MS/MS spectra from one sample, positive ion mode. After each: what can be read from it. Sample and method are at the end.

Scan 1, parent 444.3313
57.034:7 C3H5O+, 60.081:6 C3H10N+, 81.069:7 C6H9+, 85.029:22 C4H5O2+, 109.104:5, 135.116:5 C10H15+, 205.192:4, 251.198:6, 269.210:30 C16H29O3+ loss of C8H17NO3, 302.180:4, 325.240:5, 353.229:7, 382.278:14, 444.330:100 C24H46NO6+ (precursor)
Identity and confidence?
Fragments are those of a acylcarnitine. Mass fits CAR 17:1;O2, C24H45NO6, as [M+H]+. The places of the oxygens and of any double bond are not determined.

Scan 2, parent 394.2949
60.081:31 C3H10N+, 69.069:5 C5H9+, 85.028:100 C4H5O2+, 93.069:6 C7H9+, 95.086:8 C7H11+, 107.085:17 C8H11+, 121.101:16 C9H13+, 135.079:5, 135.116:17 C10H15+, 163.143:7, 191.180:10 C14H23+, 205.195:11 C15H25+ loss of C8H15NO4, 335.220:8 C20H31O4+ loss of C3H9N, 394.294:77 C23H40NO4+ (precursor)
Annotation?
Level 3: CAR 16:3 | C23H39NO4 | [M+H]+. Double-bond position and branching are not determined.

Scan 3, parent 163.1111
41.039:51 C3H5+ loss of C8H10O, 61.928:65, 67.053:32 C5H7+ loss of C6H8O, 77.038:61 C6H5+ loss of C5H10O, 79.054:100 C6H7+ loss of C5H8O, 91.055:64 C7H7+ loss of C4H8O, 93.071:51 C7H9+ loss of C4H6O, 95.086:39 C7H11+ loss of C4H4O, 102.954:55, 105.070:32 C8H9+ loss of C3H6O, 119.047:32, 119.084:57 C9H11+ loss of C2H4O, 130.077:36, 163.111:58 C11H15O+ (precursor)
Which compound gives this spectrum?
Ion C11H15O+, likely [M+H]+ of C11H14O; structure open. Confidence 0.93.
Possible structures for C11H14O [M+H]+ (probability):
- 4-tert-Butylbenzaldehyde, CC(C)(C)c1ccc(C=O)cc1, p=13%
- other, p=87%

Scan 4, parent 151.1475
41.040:32 C3H5+ loss of C8H14, 43.055:27 C3H7+ loss of C8H12, 55.055:32 C4H7+ loss of C7H12, 57.069:26 C4H9+ loss of C7H10, 67.055:71 C5H7+ loss of C6H12, 69.032:5, 69.070:22 C5H9+ loss of C6H10, 79.055:21 C6H7+ loss of C5H12, 81.070:27 C6H9+ loss of C5H10, 93.069:17 C7H9+ loss of C4H10, 95.086:100 C7H11+ loss of C4H8, 107.087:5 C8H11+ loss of C3H8, 109.102:45 C8H13+ loss of C3H6, 123.078:7
Which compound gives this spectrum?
Ion formula C11H19+; adduct and structure open. Confidence 1.00.

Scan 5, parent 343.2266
69.070:100 C5H9+, 81.070:72 C6H9+, 92.999:39, 93.069:41 C7H9+, 105.069:50 C8H9+, 107.086:63 C8H11+, 109.100:38 C8H13+, 119.083:48, 135.114:56, 157.101:41 C12H13+ loss of C10H18O3, 169.099:41, 185.132:37 C14H17+ loss of C8H14O3, 209.128:37, 343.224:47 C22H31O3+ (precursor)
Which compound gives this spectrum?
Ion formula C22H31O3+; adduct and structure open. Confidence 1.00.
Possible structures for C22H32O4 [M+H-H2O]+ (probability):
- Iloprost, CC#CCC(C)C(O)C=CC1C(O)CC2CC(=CCCCC(=O)O)CC21, p=29%
- other, p=71%

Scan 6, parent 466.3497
69.071:8 C5H9+, 81.070:6 C6H9+, 85.028:43 C4H5O2+, 93.071:11 C7H9+, 95.086:8 C7H11+, 100.111:11 C6H14N+, 104.104:9, 109.103:7, 149.131:7 C11H17+, 227.120:6, 337.254:7 C24H33O+ loss of C3H15NO4, 417.910:8, 448.338:30 C27H46NO4+ loss of H2O, 466.349:100 C27H48NO5+ (precursor)
Which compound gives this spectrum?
Lipid: CAR 20:3;O (C27H47NO5, [M+H]+). Only the carbons, unsaturation and extra oxygens of the chain are known.

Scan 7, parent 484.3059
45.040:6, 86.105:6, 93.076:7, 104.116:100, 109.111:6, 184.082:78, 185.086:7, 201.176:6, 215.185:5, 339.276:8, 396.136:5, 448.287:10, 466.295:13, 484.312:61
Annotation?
Not annotated.

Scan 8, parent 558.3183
86.097:10 C5H12N+, 104.108:100 C5H14NO+, 142.938:3, 146.981:3, 184.073:6, 375.249:6 C21H36NaO4+ loss of C5H14NO4P, 499.242:90 C23H41NaO8P+ loss of C3H9N, 500.245:10, 558.316:49 C26H50NNaO8P+ (precursor)
Identity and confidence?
Ion C26H50NNaO8P+, likely [M+Na]+ of C26H50NO8P; structure open. Likely class: Glycerophospholipids. Confidence 0.97.

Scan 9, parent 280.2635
55.055:60 C4H7+, 56.050:55 C3H6N+, 57.070:18 C4H9+, 67.055:34 C5H7+, 69.071:21, 79.055:22 C6H7+, 81.071:46 C6H9+ loss of C12H25NO, 82.066:17, 83.087:35 C6H11+ loss of C12H23NO, 93.070:18 C7H9+ loss of C11H25NO, 95.086:28 C7H11+ loss of C11H23NO, 107.086:13 C8H11+ loss of C10H23NO, 262.253:24 C18H32N+ loss of H2O, 280.262:100 C18H34NO+ (precursor)
What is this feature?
Ion formula C18H34NO+; adduct and structure open. Confidence 0.99.

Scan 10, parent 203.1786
43.054:16 C3H7+ loss of C12H16, 57.070:7 C4H9+ loss of C11H14, 67.055:31 C5H7+ loss of C10H16, 69.069:7 C5H9+ loss of C10H14, 79.055:10 C6H7+ loss of C9H16, 81.069:5 C6H9+ loss of C9H14, 91.054:100 C7H7+ loss of C8H16, 93.070:11 C7H9+ loss of C8H14, 105.068:17, 109.100:5, 119.085:42 C9H11+ loss of C6H12, 129.069:6, 133.100:16, 159.114:6
Best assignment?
Ion formula C15H23+; adduct and structure open. Confidence 1.00.

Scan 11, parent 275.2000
43.055:50 C3H7+, 91.055:86 C7H7+ loss of C11H20O2, 95.085:100 C7H11+ loss of C11H16O2, 104.107:45, 105.070:87 C8H9+ loss of C10H18O2, 107.086:58 C8H11+ loss of C10H16O2, 117.070:68 C9H9+ loss of C9H18O2, 119.086:98 C9H11+ loss of C9H16O2, 131.086:74 C10H11+ loss of C8H16O2, 133.100:56 C10H13+ loss of C8H14O2, 147.118:56 C11H15+ loss of C7H12O2, 169.099:46, 173.130:60, 275.200:74 C18H27O2+ (precursor)
Which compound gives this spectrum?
Ion formula C18H27O2+; adduct and structure open. Confidence 1.00.

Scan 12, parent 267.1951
67.055:70 C5H7+, 69.069:40 C5H9+ loss of C11H18O3, 79.053:26 C6H7+ loss of C10H20O3, 81.071:48 C6H9+ loss of C10H18O3, 93.070:29 C7H9+ loss of C9H18O3, 95.085:100 C7H11+ loss of C9H16O3, 109.100:23 C8H13+ loss of C8H14O3, 131.085:37 C10H11+ loss of C6H16O3, 133.101:31 C10H13+ loss of C6H14O3, 135.116:24 C10H15+ loss of C6H12O3, 147.115:24 C11H15+ loss of C5H12O3, 149.094:23, 149.130:26, 171.114:25
What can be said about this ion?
Ion C16H27O3+, likely [M+H]+ of C16H26O3; structure open. Confidence 0.83.

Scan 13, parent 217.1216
43.055:100 C3H7+ loss of C11H10O2, 84.937:24, 105.069:18 C8H9+ loss of C6H8O2, 115.053:23 C9H7+ loss of C5H10O2, 129.069:97 C10H9+ loss of C4H8O2, 157.064:98 C11H9O+ loss of C3H8O, 169.061:32, 170.024:18, 174.068:41, 175.048:23, 175.073:53, 189.124:18, 202.097:34, 217.120:95 C14H17O2+ (precursor)
Best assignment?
Ion formula C14H17O2+; adduct and structure open. Confidence 0.98.

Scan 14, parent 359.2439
43.055:63 C3H7+, 55.019:54 C3H3O+, 57.034:44 C3H5O+, 67.054:76 C5H7+, 69.070:68 C5H9+, 79.054:59 C6H7+, 81.069:100 C6H9+, 83.086:43 C6H11+, 91.054:55 C7H7+, 95.085:49 C7H11+, 105.069:77 C8H9+, 119.084:49, 131.085:52 C10H11+, 147.118:46 C11H15+
What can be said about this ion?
Ion C19H35O6+; neutral C19H34O6, RDBE 3; structure open.

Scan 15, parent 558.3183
86.096:14 C5H12N+, 104.107:88 C5H14NO+, 105.109:3, 142.937:2, 146.982:4, 184.071:9, 375.247:8 C21H36NaO4+ loss of C5H14NO4P, 383.222:4 C24H31O4+ loss of C2H19NNaO4P, 438.295:3, 439.146:3, 442.107:5, 499.242:100 C23H41NaO8P+ loss of C3H9N, 500.242:11, 558.314:51 C26H50NNaO8P+ (precursor)
Which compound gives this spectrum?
Ion C26H50NNaO8P+, likely [M+Na]+ of C26H50NO8P; structure open. Likely class: Glycerophospholipids. Confidence 0.94.

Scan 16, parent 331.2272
55.055:67 C4H7+, 57.070:68 C4H9+, 61.010:71, 67.055:96 C5H7+, 69.070:100 C5H9+, 81.069:60 C6H9+, 95.085:68 C7H11+, 97.102:55 C7H13+, 105.070:74 C8H9+, 109.102:61 C8H13+, 119.085:78 C9H11+, 145.101:62 C11H13+ loss of C10H18O3, 187.148:56 C14H19+ loss of C7H12O3, 313.214:59 C21H29O2+ loss of H2O
What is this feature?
Ion formula C21H31O3+; adduct and structure open. Confidence 0.99.

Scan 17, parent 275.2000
43.018:37 C2H3O+, 69.069:47 C5H9+, 79.053:38 C6H7+ loss of C12H20O2, 81.070:45 C6H9+ loss of C12H18O2, 91.053:100 C7H7+ loss of C11H20O2, 105.070:79 C8H9+ loss of C10H18O2, 107.085:41 C8H11+ loss of C10H16O2, 109.102:65, 119.085:95 C9H11+ loss of C9H16O2, 133.101:56 C10H13+ loss of C8H14O2, 147.115:59, 161.130:41, 173.129:37, 275.202:39 C18H27O2+ (precursor)
Which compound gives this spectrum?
Ion formula C18H27O2+; adduct and structure open. Confidence 1.00.

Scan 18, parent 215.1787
44.050:30, 69.070:36 C5H9+ loss of C11H14, 79.054:31 C6H7+ loss of C10H16, 81.070:31 C6H9+ loss of C10H14, 91.053:80 C7H7+ loss of C9H16, 95.086:34 C7H11+ loss of C9H12, 105.070:71 C8H9+ loss of C8H14, 107.085:52 C8H11+ loss of C8H12, 119.084:61, 133.101:61 C10H13+ loss of C6H10, 145.102:39 C11H13+ loss of C5H10, 159.116:48 C12H15+ loss of C4H8, 173.131:70 C13H17+ loss of C3H6, 215.177:100 C16H23+ (precursor)
Annotation?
Ion formula C16H23+; adduct and structure open. Confidence 0.99.

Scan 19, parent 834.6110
288.120:3, 337.255:5, 355.259:40, 373.272:83 C24H37O3+, 374.271:10, 426.319:100 C24H44NO5+, 427.325:5, 472.300:5, 502.240:4, 781.564:5 C48H77O8+ loss of 2 H2O + NH3, 799.570:5 C48H79O9+ loss of H2O + NH3, 800.586:3, 817.580:34 C48H81O10+ loss of NH3, 818.582:5
What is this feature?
Ion formula C48H84NO10+; adduct and structure open. Likely class: Steroids and steroid derivatives. Confidence 0.97.

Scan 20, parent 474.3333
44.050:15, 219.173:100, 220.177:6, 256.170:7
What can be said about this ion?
Unassigned.

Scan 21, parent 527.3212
86.094:5, 104.107:14, 105.111:7, 134.106:3, 136.003:2, 177.154:3, 184.073:27, 195.110:3, 217.031:18 C6H10NaO7+, 258.148:2, 333.273:10 C20H38NaO2+ loss of C6H10O7, 351.285:100 C20H40NaO3+ loss of C6H8O6, 352.285:6, 509.347:4
What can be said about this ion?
Ion C26H48NaO9+, likely [M+Na]+ of C26H48O9; structure open. Confidence 0.94.

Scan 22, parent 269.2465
43.018:11 C2H3O+, 55.054:27 C4H7+, 69.070:100 C5H9+, 81.070:20 C6H9+ loss of C11H24O2, 83.086:13 C6H11+ loss of C11H22O2, 93.069:18 C7H9+ loss of C10H24O2, 95.085:28 C7H11+ loss of C10H22O2, 109.101:66 C8H13+ loss of C9H20O2, 111.117:17 C8H15+ loss of C9H18O2, 121.100:17, 123.116:29 C9H15+ loss of C8H18O2, 127.112:18 C8H15O+ loss of C9H18O, 137.130:11, 181.101:14
What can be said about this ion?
Ion formula C17H33O2+; adduct and structure open. Confidence 1.00.

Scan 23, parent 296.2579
43.019:28 C2H3O+, 58.066:79 C3H8N+, 69.070:40 C5H9+, 71.050:62 C4H7O+, 72.081:100 C4H10N+, 74.096:29 C4H12N+, 79.054:17 C6H7+, 81.070:42 C6H9+, 86.097:25 C5H12N+, 88.074:19 C4H10NO+, 90.092:94 C4H12NO+, 93.070:27 C7H9+, 95.084:40 C7H11+, 107.085:18 C8H11+ loss of C10H23NO2
Annotation?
Ion formula C18H34NO2+; adduct and structure open. Confidence 0.99.

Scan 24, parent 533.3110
60.083:12, 104.106:13, 147.114:13, 191.138:10, 203.143:9 C14H19O+, 247.169:13 C16H23O2+, 275.198:11 C18H27O2+, 339.268:28 C24H35O+ loss of C6H10O7, 355.265:11 C24H35O2+ loss of C6H10O6, 357.276:100 C24H37O2+ loss of C6H8O6, 358.278:10, 475.235:11 C26H35O8+ loss of C4H10, 515.302:14 C30H43O7+ loss of H2O, 533.314:43 C30H45O8+ (precursor)
What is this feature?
Ion formula C30H45O8+; adduct and structure open. Confidence 0.98.
Possible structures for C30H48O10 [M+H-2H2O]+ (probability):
- deoxycholic acid 3-glucuronide, CC(CCC(=O)O)C1CCC2C3CCC4CC(OC5OC(C(=O)O)C(O)C(O)C5O)CCC4(C)C3CC(O)C12C, p=10%
- other, p=90%

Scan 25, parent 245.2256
55.054:19 C4H7+ loss of C14H22, 67.054:27 C5H7+ loss of C13H22, 79.054:27 C6H7+ loss of C12H22, 81.070:20 C6H9+ loss of C12H20, 83.085:12 C6H11+ loss of C12H18, 93.070:100 C7H9+ loss of C11H20, 95.086:22 C7H11+ loss of C11H18, 107.085:55 C8H11+ loss of C10H18, 121.100:58 C9H13+ loss of C9H16, 133.101:16 C10H13+ loss of C8H16, 135.117:12 C10H15+ loss of C8H14, 147.116:13 C11H15+ loss of C7H14, 168.865:20, 245.223:11
What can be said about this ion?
Ion formula C18H29+; adduct and structure open. Confidence 1.00.

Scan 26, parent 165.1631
41.038:22 C3H5+ loss of C9H16, 43.055:26 C3H7+ loss of C9H14, 53.040:15 C4H5+ loss of C8H16, 55.055:49 C4H7+ loss of C8H14, 67.054:100 C5H7+ loss of C7H14, 69.070:16 C5H9+ loss of C7H12, 79.055:24 C6H7+ loss of C6H14, 81.069:67 C6H9+ loss of C6H12, 95.048:8, 95.085:45 C7H11+ loss of C5H10, 103.054:9, 105.068:15, 109.101:7 C8H13+ loss of C4H8, 119.087:10
Annotation?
Ion formula C12H21+; adduct and structure open. Confidence 1.00.

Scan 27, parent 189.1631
55.054:16 C4H7+ loss of C10H14, 67.052:17, 69.069:32 C5H9+ loss of C9H12, 77.038:28 C6H5+ loss of C8H16, 79.054:89 C6H7+ loss of C8H14, 81.068:14 C6H9+ loss of C8H12, 91.054:91 C7H7+ loss of C7H14, 105.070:100 C8H9+ loss of C6H12, 118.041:29, 119.084:28, 133.100:13, 134.890:14, 146.105:17, 161.132:14 C12H17+ loss of C2H4
What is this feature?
Ion formula C14H21+; adduct and structure open. Confidence 0.98.

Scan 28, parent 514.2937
81.069:9 C6H9+, 86.098:32, 87.093:9, 104.107:18 C5H14NO+, 110.034:6, 146.981:78 C2H5NaO4P+, 184.070:11, 277.213:6 C16H30NaO2+, 309.241:26, 331.222:6 C19H32NaO3+ loss of C5H14NO4P, 438.141:6, 455.215:100 C21H37NaO7P+ loss of C3H9N, 456.219:6, 514.292:47 C24H46NNaO7P+ (precursor)
What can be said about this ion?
Lipid LPC 16:2 (C24H46NO7P, [M+Na]+); chains and positions are not fixed. Confidence 0.91.

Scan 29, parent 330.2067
69.070:11 C5H9+, 70.066:26 C4H8N+, 72.082:69 C4H10N+, 81.071:15 C6H9+, 95.086:10 C7H11+, 98.060:22 C5H8NO+, 113.094:11, 135.044:100 C8H7O2+ loss of C12H21NO, 149.060:20 C9H9O2+ loss of C11H19NO, 239.114:10, 240.106:12, 283.108:21, 299.137:26, 330.205:57 C20H28NO3+ (precursor)
What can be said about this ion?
Ion C20H28NO3+, likely [M+H]+ of C20H27NO3; structure open. Likely class: Benzodioxoles. Confidence 0.92.
Possible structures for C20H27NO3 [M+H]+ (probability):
- Piperamide-C9:1, O=C(CCCCCCC=Cc1ccc2c(c1)OCO2)N1CCCC1, p=38%
- Pipertipine, O=C(CCCCCC=Cc1ccc2c(c1)OCO2)N1CCCCC1, p=3%
- other, p=59%

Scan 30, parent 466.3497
60.080:11 C3H10N+, 81.070:10 C6H9+, 85.029:59 C4H5O2+, 99.045:11 C5H7O2+, 107.086:19 C8H11+, 121.101:26 C9H13+, 123.116:15 C9H15+, 145.048:10 C6H9O4+, 149.130:30, 163.146:33, 184.071:21, 291.271:11, 334.289:17, 466.351:100 C27H48NO5+ (precursor)
Identity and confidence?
Fragments are those of a acylcarnitine. Mass fits CAR 20:3;O, C27H47NO5, as [M+H]+.

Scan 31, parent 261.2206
41.039:23 C3H5+, 43.055:22 C3H7+, 67.055:48 C5H7+ loss of C13H22O, 69.071:29, 79.053:37 C6H7+ loss of C12H22O, 81.070:34 C6H9+ loss of C12H20O, 91.055:19 C7H7+ loss of C11H22O, 93.070:100 C7H9+ loss of C11H20O, 95.086:65 C7H11+ loss of C11H18O, 105.069:25 C8H9+ loss of C10H20O, 107.085:60 C8H11+ loss of C10H18O, 121.102:48 C9H13+ loss of C9H16O, 135.117:24 C10H15+ loss of C8H14O, 149.131:39
Which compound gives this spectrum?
Precursor ion composition C18H29O+; no structure assigned.

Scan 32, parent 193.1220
41.039:15 C3H5+ loss of C9H12O2, 65.040:6, 67.055:26 C5H7+ loss of C7H10O2, 77.039:10 C6H5+ loss of C6H12O2, 79.054:29 C6H7+ loss of C6H10O2, 81.069:10 C6H9+ loss of C6H8O2, 85.063:8 C5H9O+ loss of C7H8O, 91.054:100 C7H7+ loss of C5H10O2, 93.072:7, 105.070:25 C8H9+ loss of C4H8O2, 117.070:16 C9H9+ loss of C3H8O2, 119.050:7 C8H7O+ loss of C4H10O, 119.085:82 C9H11+ loss of C3H6O2, 133.100:20 C10H13+ loss of C2H4O2
Annotation?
Precursor ion composition C12H17O2+; no structure assigned.

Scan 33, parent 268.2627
57.070:79 C4H9+, 69.069:15 C5H9+ loss of C12H25NO, 71.048:14 C4H7O+ loss of C13H27N, 81.069:22 C6H9+ loss of C11H25NO, 85.101:19 C6H13+ loss of C11H21NO, 95.085:33 C7H11+ loss of C10H23NO, 109.064:10 C7H9O+ loss of C10H25N, 121.015:11, 163.073:9, 163.148:10, 177.159:15, 198.112:10, 222.079:11, 268.262:100 C17H34NO+ (precursor)
Best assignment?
Ion formula C17H34NO+; adduct and structure open. Confidence 0.91.

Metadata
Species: Homo sapiens
Acquired on: 6545 Q-TOF LC/MS
Data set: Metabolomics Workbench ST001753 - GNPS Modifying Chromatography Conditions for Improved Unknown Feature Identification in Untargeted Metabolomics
